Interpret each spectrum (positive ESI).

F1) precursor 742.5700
57.071; 10 C4H9+
71.086; 10 C5H11+
85.102; 8 C6H13+
86.097; 13 C5H12N+
116.090; 6
132.943; 7
146.983; 26 C4H4O4P+
184.073; 100 C5H15NO4P+
202.988; 7
226.892; 6
364.750; 6
474.036; 7
580.778; 7
718.324; 7
Annotation: C42H81NO7P+; most likely C42H80NO7P as [M+H]+. No structure assigned. tR 6.8 min.

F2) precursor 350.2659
50.908; 4
71.983; 4
90.977; 6
203.857; 4
265.124; 6
304.260; 93 C18H35NNaO+ loss of CH2O2
305.269; 25
311.129; 10
311.202; 5
338.058; 4
350.267; 100 C19H37NNaO3+ (precursor)
Annotation: Ion formula C19H37NNaO3+; adduct and structure open. Another ion of the same compound would help confirm this. tR 6.8 min.

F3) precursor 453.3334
57.071; 5 C4H9+
89.061; 4
90.978; 20
181.952; 16
187.037; 100 C9H8NaO3+
188.042; 7
392.809; 4
411.165; 4
413.271; 6
Annotation: Ion formula C28H46NaO3+; adduct and structure open. Another ion of the same compound would help confirm this. tR 6.9 min.

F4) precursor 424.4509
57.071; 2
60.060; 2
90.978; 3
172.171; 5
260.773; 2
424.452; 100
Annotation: Unknown. tR 7.0 min.

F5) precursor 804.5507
86.096; 18 C5H12N+
125.001; 4
146.982; 13
184.051; 3
184.073; 100 C5H15NO4P+
185.077; 6
Annotation: Lipid PC 38:7 (C46H78NO8P, [M+H]+); chains and positions are not fixed. tR 7.6 min.

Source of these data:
Organism: Homo sapiens
Instrument: Q Exactive
Preparation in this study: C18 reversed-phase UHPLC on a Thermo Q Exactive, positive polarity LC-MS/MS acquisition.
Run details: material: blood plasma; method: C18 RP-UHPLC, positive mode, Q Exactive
Data set: ONR HumanStudy
MassIVE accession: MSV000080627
